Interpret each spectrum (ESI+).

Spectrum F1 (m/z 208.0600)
92.0510 (4), 106.0685 (2), 116.0500 (16, C8H6N+ (C2H4O4 lost)), 117.0565 (3), 120.9558 (3), 133.0515 (2), 134.0600 (16, C8H8NO+ (C2H2O3 lost)), 144.0442 (40, C9H6NO+ (CH2O2 + H2O lost)), 148.0391 (10, C8H6NO2+ (C2H4O2 lost)), 162.0552 (100, C9H8NO2+ (CH2O2 lost)), 163.0594 (8)
-> Likely formula C10H9NO4 ([M+H]+, ion C10H10NO4+). Eluted at 2.0 min.
Ranked candidates for C10H9NO4 [M+H]+: 2-(7-hydroxy-2-oxo-1,3-dihydroindol-3-yl)acetic acid, O=C(O)CC1C(=O)Nc2c(O)cccc21 14%; 2-(6-hydroxy-2-oxo-1,3-dihydroindol-3-yl)acetic acid, O=C(O)CC1C(=O)Nc2cc(O)ccc21 5%; 2-(5-hydroxy-2-oxo-1,3-dihydroindol-3-yl)acetic acid, O=C(O)CC1C(=O)Nc2ccc(O)cc21 (in silico) 3%; not listed 78%

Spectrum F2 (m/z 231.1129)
115.0550 (3), 117.0569 (2), 118.0644 (7, C8H8N+), 130.0657 (20, C9H8N+ indolylmethyl (quinolinium)), 131.0689 (3), 131.0829 (2), 141.0718 (2), 142.0656 (3, C10H8N+ (C3H7NO2 lost)), 143.0734 (41, C10H9N+•), 144.0800 (11, C10H10N+ (C3H5NO2 lost)), 146.0599 (11, C9H8NO+ (C4H7NO lost)), 154.0655 (13, C11H8N+ (C2H7NO2 lost)), 155.0699 (2), 156.0809 (10, C11H10N+ (C2H5NO2 lost)), 157.0880 (13, C11H11N+•), 158.0966 (100, C11H12N+ (C2H3NO2 lost)), 159.1003 (6), 167.0733 (7), 168.0809 (35, C12H10N+ (CH5NO2 lost)), 169.0853 (6), 170.0603 (2), 170.0918 (3), 172.0755 (2), 188.0695 (7), 196.0739 (3), 214.0858 (4, C13H12NO2+ (NH3 lost))
-> Putatively Tetrahydroharman-3-carboxylic acid (C13H14N2O2, [M+H]+): CC1NC(C(=O)O)Cc2c1[nH]c1ccccc21. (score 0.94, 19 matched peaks). Eluted at 2.1 min.

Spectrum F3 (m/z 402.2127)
84.0790 (6), 102.0904 (9, C5H12NO+), 115.9587 (6), 123.1171 (14, C9H15+), 131.9754 (4), 133.9699 (7), 145.0495 (28, C6H9O4+), 146.0551 (3), 162.0833 (3), 202.1082 (100, C9H16NO4+), 203.1107 (15), 213.0612 (3), 228.1227 (9, C11H18NO4+), 246.9238 (4), 402.2089 (9, precursor)
-> Likely formula C19H31NO8 ([M+H]+, ion C19H32NO8+). Eluted at 2.3 min.
Ranked candidates for C19H31NO8 [M+H]+: CC1(C)CC(OC(=O)CCC(=O)O)CC(C)(C)N1CCOC(=O)CCC(=O)O (in silico) 22%; not listed 78%

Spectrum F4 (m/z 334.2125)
72.0803 (2, C4H10N+), 114.0907 (5), 119.0493 (14, C8H7O+), 147.0442 (100, C9H7O2+), 148.0481 (12), 171.1503 (9, C9H19N2O+), 187.1465 (2), 188.1763 (11, C9H22N3O+), 204.1018 (69, C12H14NO2+), 205.1026 (7), 206.1171 (4), 230.9000 (2), 317.1813 (2), 334.2118 (11, precursor)
-> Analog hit: Dicoumaroyl Spermidine | O=C(C=Cc1ccc(O)cc1)NCCCCNCCCNC(=O)C=Cc1ccc(O)cc1 | [M+H]+ | delta -104.0262 | -C7H4O. Formula C18H27N3O3, [M+H]+. The link is tentative. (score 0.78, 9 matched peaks). Eluted at 2.3 min.

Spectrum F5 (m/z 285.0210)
65.0396 (4), 80.0497 (3, C5H6N+), 92.0498 (65, C6H6N+ from *c1ccc(N)cc1), 93.0531 (4), 108.0446 (100, C6H6NO+), 109.0478 (6), 110.0590 (4), 130.0170 (10, C4H5ClN3+ from *Nc1ccc(Cl)nn1), 132.0145 (3), 156.0113 (70, C6H6NO2S+ from *S(=O)(=O)c1ccc(N)cc1), 157.0139 (5), 158.0084 (2)
-> C10H9ClN4O2S, seen as [M+H]+. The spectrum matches Sulfachloropyridazine, Nc1ccc(S(=O)(=O)Nc2ccc(Cl)nn2)cc1 (MSI level 2). A positional isomer or stereoisomer could give the same spectrum. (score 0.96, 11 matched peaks). Eluted at 2.6 min.

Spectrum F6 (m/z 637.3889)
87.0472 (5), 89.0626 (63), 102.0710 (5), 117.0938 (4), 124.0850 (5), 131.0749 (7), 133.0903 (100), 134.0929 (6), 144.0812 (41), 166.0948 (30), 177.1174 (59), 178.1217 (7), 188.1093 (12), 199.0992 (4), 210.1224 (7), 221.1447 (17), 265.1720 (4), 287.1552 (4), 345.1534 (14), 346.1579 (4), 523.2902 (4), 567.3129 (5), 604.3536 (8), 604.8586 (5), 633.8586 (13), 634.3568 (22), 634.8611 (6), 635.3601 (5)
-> Unassigned. Eluted at 2.9 min.

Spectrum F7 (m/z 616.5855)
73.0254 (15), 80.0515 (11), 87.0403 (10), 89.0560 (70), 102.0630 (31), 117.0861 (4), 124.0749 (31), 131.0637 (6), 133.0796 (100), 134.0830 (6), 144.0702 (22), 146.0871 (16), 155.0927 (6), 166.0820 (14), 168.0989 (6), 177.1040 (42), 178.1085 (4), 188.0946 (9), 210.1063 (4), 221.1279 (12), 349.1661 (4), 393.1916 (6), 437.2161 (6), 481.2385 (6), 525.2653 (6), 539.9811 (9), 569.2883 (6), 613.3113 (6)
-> No confident match or formula. Eluted at 3.1 min.

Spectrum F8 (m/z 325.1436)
137.0590 (10, C8H9O2+), 151.0775 (6), 190.0804 (4), 201.0904 (5, C13H13O2+), 202.1008 (12), 203.1072 (5, C13H15O2+), 232.0926 (5), 233.0968 (15, C17H13O+ (C3H8O3 lost)), 234.0983 (5), 247.1104 (7), 249.0878 (7), 250.0997 (6), 261.0908 (17, C18H13O2+ (C2H8O2 lost)), 262.0980 (5), 263.0751 (10), 265.1229 (10, C18H17O2+ (C2H4O2 lost)), 267.1004 (31), 275.1074 (7, C19H15O2+ (CH6O2 lost)), 277.0881 (7), 278.0947 (14, C18H14O3+•), 279.1030 (5, C18H15O3+ (C2H6O lost)), 292.1102 (5), 293.1165 (20, C19H17O3+ (CH4O lost)), 295.0960 (30, C18H15O4+ (C2H6 lost)), 296.1027 (10), 310.1196 (100, C19H18O4+•), 311.1263 (16), 325.1442 (12, precursor)
-> The ion is C20H21O4+. Eluted at 3.5 min.
Ranked candidates for C20H20O4 [M+H]+: COc1cc(-c2c(C)c(C)cc3cc(OC)c(O)cc23)ccc1O 30%; not listed 70%

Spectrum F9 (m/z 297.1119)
166.0825 (8), 177.0715 (16), 193.0689 (6), 194.0727 (24, C14H10O+•), 195.0798 (7, C14H11O+), 205.0656 (65, C15H9O+ (C3H8O3 lost)), 206.0699 (12), 211.0764 (15, C14H11O2+ (C4H6O2 lost)), 221.0601 (14, C15H9O2+ (C3H8O2 lost)), 222.0673 (56, C15H10O2+•), 223.0731 (15), 226.0966 (9), 233.0586 (30), 234.0664 (12), 237.0915 (75, C16H13O2+ (C2H4O2 lost)), 238.0959 (14), 239.0713 (30, C15H11O3+ (C3H6O lost)), 250.0625 (33, C16H10O3+•), 251.0691 (33), 253.0881 (8), 254.0962 (21), 264.0753 (8), 265.0864 (75, C17H13O3+ (CH4O lost)), 266.0923 (28), 267.0654 (41, C16H11O4+ (C2H6 lost)), 282.0892 (75, C17H14O4+•), 283.0906 (11), 297.1122 (100, precursor)
-> The ion is C18H17O4+. Eluted at 3.6 min.

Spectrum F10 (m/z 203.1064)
91.0539 (3), 115.0545 (7, C9H7+ (C4H8O2 lost)), 117.0704 (6, C9H9+ (C4H6O2 lost)), 127.0545 (3), 128.0620 (38, C10H8+•), 129.0683 (7), 130.0765 (4), 141.0701 (5, C11H9+ (C2H6O2 lost)), 142.0763 (4), 143.0857 (57, C11H11+ (C2H4O2 lost)), 144.0887 (5), 145.0646 (58, C10H9O+ (C3H6O lost)), 145.1010 (4), 146.0679 (4), 155.0592 (6), 157.0655 (6, C11H9O+ (C2H6O lost)), 158.0717 (5), 159.0812 (10, C11H11O+ (C2H4O lost)), 160.0874 (17, C11H12O+•), 160.9899 (4), 171.0809 (13, C12H11O+ (CH4O lost)), 172.0875 (12, C12H12O+•), 173.0599 (51, C11H9O2+ (C2H6 lost)), 174.0627 (8), 187.0759 (3), 188.0833 (100, C12H12O2+•), 189.0861 (9), 203.1071 (12, precursor)
-> The ion is C13H15O2+. Class: Naphthalenes. Eluted at 3.7 min.

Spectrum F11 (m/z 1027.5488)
85.0284 (16, C4H5O2+), 111.0437 (27, C6H7O2+), 129.0553 (95, C6H9O3+), 133.0853 (28, C6H13O3+), 147.0645 (99, C6H11O4+), 151.0401 (18), 153.0558 (14), 163.0609 (13, C6H11O5+), 191.1783 (21), 204.0849 (23), 225.0751 (44, C11H13O5+), 231.0870 (14, C10H15O6+), 239.0923 (56, C12H15O5+), 243.0871 (28, C11H15O6+), 255.0861 (16, C12H15O6+), 257.1010 (25), 259.0961 (14, C15H15O4+), 261.0984 (16), 273.0973 (24, C12H17O7+), 275.1117 (35, C12H19O7+), 279.1080 (84, C11H19O8+), 280.1089 (14), 293.1240 (95, C12H21O8+), 309.1198 (14), 423.3253 (100, C29H43O2+), 424.3261 (32), 441.3351 (13, C29H45O3+), 527.3736 (18)
-> Likely formula C52H82O20 ([M+H]+, ion C52H83O20+). Eluted at 3.7 min.
Ranked candidates for C52H82O20 [M+H]+: C=C1CCC2(C(=O)OC3OC(CO)C(O)C(O)C3O)CCC3(C)C(=CCC4C5(C)CCC(OC6OCC(O)C(O)C6OC6OC(C)C(O)C(OC7OC(C)C(O)C(O)C7O)C6O)C(C)(C)C5CCC43C)C2C1 (in silico) 17%; C=C1CCC2(C(=O)O)CCC3(C)C(=CCC4C5(C)CCC(OC6OCC(O)C(O)C6OC6OC(C)C(O)C(OC7OC(CO)C(O)C(OC8OC(C)C(O)C(O)C8O)C7O)C6O)C(C)(C)C5CCC43C)C2C1 8%; not listed 75%

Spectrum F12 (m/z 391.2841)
105.0708 (19, C8H9+), 107.0845 (26), 119.0863 (19, C9H11+), 133.1012 (31, C10H13+), 135.1170 (25, C10H15+), 145.1019 (39, C11H13+), 147.1168 (77, C11H15+), 149.1326 (25, C11H17+), 159.1164 (44, C12H15+), 161.1317 (86, C12H17+), 173.1324 (30, C13H17+), 175.1472 (26), 185.1321 (20, C14H17+), 187.1472 (25), 199.1488 (54, C15H19+), 201.1633 (57, C15H21+), 211.1494 (21), 213.1640 (39, C16H21+), 215.1802 (66, C16H23+), 227.1792 (30, C17H23+), 229.1578 (27, C16H21O+), 259.1666 (20), 309.2565 (77, C23H33+ (CH6O4 lost)), 310.2614 (20), 327.2690 (67, C23H35O+ (CH2O2 + H2O lost)), 328.2732 (24), 337.2538 (42, C24H33O+ (3 H2O lost)), 355.2637 (100, C24H35O2+ (2 H2O lost))
-> [M+H]+ of 12-Ketolithocholic acid (C24H38O4); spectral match. C1(O)CCC2(C)C(CCC3C2CC(=O)C2(C)C(C(C)CCC(=O)O)CCC32)C1. Eluted at 3.8 min.

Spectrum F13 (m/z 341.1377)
129.0698 (10), 151.0393 (51, C8H7O3+), 152.0425 (5), 157.0646 (19), 174.0686 (12, C11H10O2+•), 175.0750 (6), 189.0914 (39, C12H13O2+), 190.0940 (5), 217.0861 (33), 218.0919 (12), 249.0914 (6), 266.0948 (6), 267.1002 (10), 281.1167 (10), 282.0886 (14, C17H14O4+•), 283.0965 (16), 284.1028 (9), 294.0885 (8), 296.1045 (7), 297.1128 (100, C18H17O4+ (C2H4O lost)), 298.1175 (29), 307.0981 (7, C19H15O4+ (CH6O lost)), 309.1123 (11, C19H17O4+ (CH4O lost)), 310.0854 (6), 310.1208 (14, C19H18O4+•), 325.1075 (60, C19H17O5+ (CH4 lost)), 326.1132 (25), 341.1350 (29, precursor)
-> [M+H]+ of C20H20O5. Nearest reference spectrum alpha-guaiaconic acid, COc1cc(-c2oc(-c3ccc(O)c(OC)c3)c(C)c2C)ccc1O; the fit is partial, so an isomer is as likely. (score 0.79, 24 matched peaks). Eluted at 4.0 min.

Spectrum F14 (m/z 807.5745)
357.2789 (4), 413.2662 (54, C24H38NaO4+), 414.2702 (16), 415.2820 (100, C24H40NaO4+), 416.2851 (27), 417.2890 (4), 433.2928 (7, C24H42NaO5+), 434.2954 (2)
-> The ion is C48H80NaO8+. Class: Steroids and steroid derivatives. Eluted at 4.3 min.

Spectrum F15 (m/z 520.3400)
86.0969 (5, C5H12N+), 104.1070 (25, C5H14NO+), 124.9998 (7, C2H6O4P+), 142.9387 (10), 166.0629 (3), 184.0735 (100, C5H15NO4P+), 185.0769 (5), 258.1090 (2), 337.2738 (3), 502.3285 (4, C26H49NO6P+ (H2O lost)), 520.3384 (13, precursor)
-> Fragments are those of a lysophosphatidylcholine. Mass fits LPC 18:2, C26H50NO7P, as [M+H]+. Eluted at 4.6 min.

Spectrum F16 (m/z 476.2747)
120.9657 (8), 176.9929 (5, C3H7NaO5P+), 195.0019 (14), 313.2737 (39, C19H37O3+), 314.2756 (9), 353.2658 (4, C19H38NaO4+), 415.2211 (14, C19H37NaO6P+ (C2H7NO lost)), 416.2272 (3), 433.2321 (100, C19H39NaO7P+ (C2H5N lost)), 434.2375 (24), 435.2444 (3), 449.1866 (2), 476.2748 (8, precursor)
-> [M+Na]+ of LPE 16:0, C21H44NO7P; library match, given at the level the spectrum supports. Branching and the place of the chain on the backbone are not determined. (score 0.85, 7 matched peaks). Eluted at 4.8 min.

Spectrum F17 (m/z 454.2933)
85.1011 (2), 95.0848 (2), 98.9835 (3), 109.1020 (2), 155.0098 (5, C3H8O5P+), 239.2378 (3), 282.2795 (18, C18H36NO+), 283.2840 (3), 313.2743 (100, C19H37O3+), 314.2769 (27), 315.2809 (2)
-> [M+H]+ of LPE 16:0, C21H44NO7P (rule-based lipid annotation). Branching and the place of the chain on the backbone are not determined. Eluted at 4.8 min.

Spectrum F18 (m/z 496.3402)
86.0967 (6, C5H12N+), 104.1073 (24, C5H14NO+), 124.9998 (7, C2H6O4P+), 184.0732 (100, C5H15NO4P+), 185.0764 (6), 258.1104 (2), 313.2741 (5, C19H37O3+), 478.3282 (3), 496.3401 (14, precursor)
-> Fragments are those of a lysophosphatidylcholine. Mass fits LPC 16:0, C24H50NO7P, as [M+H]+. Eluted at 4.8 min.

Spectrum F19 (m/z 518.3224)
86.0977 (6), 104.1070 (32, C5H14NO+), 105.1123 (4), 133.0847 (3), 142.9408 (4), 146.9822 (26, C2H5NaO4P+), 184.0721 (4), 313.2743 (26, C19H37O3+), 314.2798 (4), 415.2242 (6), 459.2480 (100, C21H41NaO7P+ (C3H9N lost)), 460.2535 (32), 516.3338 (2), 518.3206 (20, precursor)
-> [M+Na]+ of LPC 16:0, C24H50NO7P. Eluted at 4.8 min.

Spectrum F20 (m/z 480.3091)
109.1015 (3), 121.1022 (5, C9H13+), 149.1326 (3), 151.0397 (9, C8H7O3+), 155.0105 (3), 165.0924 (10), 173.0212 (4, C3H10O6P+), 247.2405 (7), 261.2585 (3), 265.2545 (6), 308.2951 (17, C20H38NO+), 309.2978 (4), 339.2904 (100, C21H39O3+), 340.2939 (23), 419.2718 (3)
-> lysophosphatidylethanolamine; LPE 18:1; C23H46NO7P; [M+H]+. Eluted at 5.0 min.

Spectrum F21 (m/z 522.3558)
86.0964 (5, C5H12N+), 104.1072 (23, C5H14NO+), 105.1103 (2), 124.9995 (6, C2H6O4P+), 166.0620 (2), 184.0735 (100, C5H15NO4P+), 185.0761 (5), 339.2902 (2), 504.3461 (5, C26H51NO6P+ (H2O lost)), 522.3552 (16, precursor)
-> [M+H]+ of LPC 18:1, C26H52NO7P (rule-based lipid annotation). The chain is known only by its carbons and double bonds. Eluted at 5.0 min.

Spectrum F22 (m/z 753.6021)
121.1015 (3), 135.1170 (7, C10H15+), 149.1324 (10, C11H17+), 151.1117 (3), 163.1480 (8, C12H19+), 169.1232 (3), 177.1635 (7, C13H21+), 181.1224 (4), 191.1797 (3), 195.1380 (10, C12H19O2+), 203.1802 (3), 205.1589 (3), 205.1943 (3), 209.1540 (6, C13H21O2+), 223.1699 (5, C14H23O2+), 235.1688 (3), 237.1846 (3), 245.2272 (5, C18H29+), 249.1853 (8, C16H25O2+), 263.2010 (8, C17H27O2+), 277.2160 (3), 323.2739 (11, C24H35+), 324.2773 (3), 341.2838 (17, C24H37O+), 342.2881 (5), 359.2949 (100, C24H39O2+), 360.2978 (27), 361.3020 (4)
-> The ion is C48H81O6+. Eluted at 5.3 min.
